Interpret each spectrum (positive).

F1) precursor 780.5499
184.0736:100 207.9987:38[C3H8NNaO6P+] 226.9491:6 575.4991:16[C35H68NaO4+] 576.5047:7 597.4821:18 598.4783:11 599.5028:18 721.4724:8 780.5438:14[C42H80NNaO8P+ precursor]
-> Ion formula C42H80NNaO8P+; adduct and structure open. Likely class: Glycerophospholipids. This ion alone may not settle the call. Retention time: 730 s.

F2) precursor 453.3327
187.0355:100[C9H8NaO3+] 222.2269:15 264.2341:12 288.0933:14 319.3026:9 359.0151:9 379.3288:13 414.4093:12 451.4256:11 453.3291:6[C28H46NaO3+ precursor]
-> Ion formula C28H46NaO3+; adduct and structure open. This ion alone may not settle the call. Retention time: 610 s.

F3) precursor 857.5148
280.0178:14 283.0185:100[C6H13NaO9P+] 284.0226:5 575.5059:28 576.5085:8 577.5063:3 597.4824:11 599.5071:7 600.5105:3 857.5150:17[C43H79NaO13P+ precursor]
-> Ion C43H79NaO13P+, likely [M+Na]+ of C43H79O13P; structure open. Retention time: 727 s.

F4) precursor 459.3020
186.1486:2 235.0517:93[C12H12O3P+] 236.0553:7 291.1141:100[C16H20O3P+] 292.1190:11 303.2344:2 347.1761:54[C20H28O3P+] 348.1812:15 364.3529:3 457.3753:2
-> Ion C28H44O3P+, likely [M+H]+ of C28H43O3P; structure open. Retention time: 566 s.
Ranked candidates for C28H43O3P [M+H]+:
bis(2,4-ditert-butylphenyl) hydrogen phosphite, CC(C)(C)c1ccc(OP(O)Oc2ccc(C(C)(C)C)cc2C(C)(C)C)c(C(C)(C)C)c1 0.49
bis(3,5-ditert-butylphenyl) hydrogen phosphite, CC(C)(C)c1cc(OP(O)Oc2cc(C(C)(C)C)cc(C(C)(C)C)c2)cc(C(C)(C)C)c1 0.03
bis(3,4-ditert-butylphenyl) hydrogen phosphite, CC(C)(C)c1ccc(OP(O)Oc2ccc(C(C)(C)C)c(C(C)(C)C)c2)cc1C(C)(C)C 0.03
something else 0.45

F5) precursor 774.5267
184.0735:8 239.2316:7 262.9239:8 313.2768:8 428.0906:8 575.5056:100 576.5155:30[C40H66NO+] 577.5116:8 589.5200:38[C38H69O4+] 590.5300:23
-> PS 35:2, C41H76NO10P, [M+H]+; phosphatidylserine by its class-specific fragments. Retention time: 732 s.

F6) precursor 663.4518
439.2025:23[C26H32O4P+] 440.2021:5 495.2643:100[C30H40O4P+] 496.2669:27 497.2769:5 551.3258:64[C34H48O4P+] 552.3303:26 553.3394:5 607.3884:17[C38H56O4P+ loss of C4H8] 608.3957:7
-> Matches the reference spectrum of Tris(2,4-di-tert-butylphenyl)phosphate. Formula C42H63O4P, ion [M+H]+, structure CC(C)(C)c1ccc(OP(=O)(Oc2ccc(C(C)(C)C)cc2C(C)(C)C)Oc2ccc(C(C)(C)C)cc2C(C)(C)C)c(C(C)(C)C)c1. Retention time: 680 s.

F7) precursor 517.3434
251.0466:62[C12H12O4P+] 281.0558:4 289.1690:3 307.1083:81[C16H20O4P+] 308.1131:14 363.1710:100[C20H28O4P+] 364.1757:12 381.1832:7 419.2295:3 459.4220:3
-> Ion C31H50O4P+, likely [M+H]+ of C31H49O4P; structure open. Retention time: 590 s.
Ranked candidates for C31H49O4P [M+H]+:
CC(C)OP(=O)(Oc1ccc(C(C)(C)C)cc1C(C)(C)C)Oc1ccc(C(C)(C)C)cc1C(C)(C)C (in silico) 0.14
CCCOP(=O)(Oc1ccc(C(C)(C)C)cc1C(C)(C)C)Oc1ccc(C(C)(C)C)cc1C(C)(C)C (in silico) 0.06
something else 0.80

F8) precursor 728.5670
259.2426:12[C19H31+] 272.2584:14[C16H34NO2+] 276.2684:100[C19H34N+] 277.2727:19 368.3148:14[C22H42NO3+] 530.4926:24[C35H64NO2+] 531.4951:8 548.5052:9[C35H66NO3+] 585.4852:27[C38H65O4+] 589.5199:20[C38H69O4+]
-> [M+H]+ of HexCer 35:2;O3, C41H77NO9. Retention time: 587 s.

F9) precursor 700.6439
264.2713:26 265.2547:27 282.2783:100[C18H36NO+] 283.2789:28 300.2892:43[C18H38NO2+] 563.4977:21 646.6136:18[C42H80NO3+ loss of 3 H2O] 664.6218:58[C42H82NO4+ loss of 2 H2O] 682.6307:51[C42H84NO5+ loss of H2O] 683.6414:37
-> Ion formula C42H86NO6+; adduct and structure open. Retention time: 593 s.

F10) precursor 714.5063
237.2212:6[C16H29O+] 263.2373:5[C18H31O+] 280.2624:6[C18H34NO+] 306.2736:5 311.2545:4 573.4877:100[C37H65O4+] 574.4906:39 575.4987:25 576.5051:3 599.5031:3
-> phosphatidylethanolamine; PE 34:3; C39H72NO8P; [M+H]+. Only the total of carbons and double bonds is known. Retention time: 600 s.

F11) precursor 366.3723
199.9651:29 200.9634:3 219.2131:1 282.9148:2 284.2953:100[C18H38NO+ loss of C6H10] 285.2971:20 286.3257:2 287.3014:2 364.3044:1 366.3676:17
-> Ion C24H48NO+, likely [M+H]+ of C24H47NO; structure open. Retention time: 577 s.
Ranked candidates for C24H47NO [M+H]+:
N-cyclohexyloctadecanamide, CCCCCCCCCCCCCCCCCC(=O)NC1CCCCC1 0.47
something else 0.53

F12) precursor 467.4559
196.2078:3 239.2497:3 240.2309:100[C15H30NO+] 241.2352:17 257.2575:8[C15H33N2O+] 267.2808:4 268.2624:90[C17H34NO+] 269.2668:21 270.2772:2 285.2868:7
-> Ion C29H59N2O2+, likely [M+H]+ of C29H58N2O2; structure open. Retention time: 570 s.

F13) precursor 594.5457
183.1964:9 247.2386:9 259.2440:18 264.2649:8 276.2693:100[C19H34N+] 277.2754:28 294.2768:31 300.2940:17 329.3508:8 366.3363:8[C23H44NO2+]
-> Ion formula C37H72NO4+; adduct and structure open. Retention time: 656 s.

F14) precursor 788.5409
184.0762:37[C12H10NO+] 186.1097:10 575.5016:100[C37H67O4+] 576.5058:60 690.7292:10 707.5112:12 727.4926:26[C40H72O9P+ loss of C2H7NO] 728.4868:29[C39H71NO9P+ loss of C3H8O] 785.4825:11 785.7737:11
-> Ion formula C42H79NO10P+; adduct and structure open. Likely class: Glycerophospholipids. Retention time: 676 s.

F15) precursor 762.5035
184.0728:60 439.2207:13[C21H37NaO6P+] 575.5004:23 599.5015:61 600.5059:19 621.4872:100 622.4847:28 719.4596:29[C39H69NaO8P+ loss of C2H5N] 720.4673:30[C39H70NaO8P+•] 762.5071:36[C41H74NNaO8P+ precursor]
-> Ion formula C41H74NNaO8P+; adduct and structure open. Retention time: 726 s.

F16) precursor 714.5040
239.2340:10 304.2629:9[C20H34NO+] 338.2685:8[C20H36NO3+] 433.3040:17 573.4191:8 573.4883:100[C37H65O4+] 574.4976:36[C33H69NO4P+] 575.5145:15 576.4990:11[C36H66NO4+] 600.5051:12
-> Fragments are those of a phosphatidylethanolamine. Mass fits PE 34:3, C39H72NO8P, as [M+H]+. Retention time: 632 s.

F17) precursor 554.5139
252.2677:35[C17H34N+] 253.2727:11 256.2620:3 264.2680:100[C18H34N+] 265.2699:20 282.2767:14 298.9050:3 300.2886:4[C18H38NO2+] 520.5126:5 551.6214:3
-> Ion C34H68NO4+, likely [M+H]+ of C34H67NO4; structure open. Retention time: 630 s.

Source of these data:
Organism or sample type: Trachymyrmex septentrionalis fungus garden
Mass spectrometer: maXis
Material: fungus garden
Extract: dichloromethane/methanol
Method: C18 reversed phase, ESI, maXis Q-TOF
Dataset: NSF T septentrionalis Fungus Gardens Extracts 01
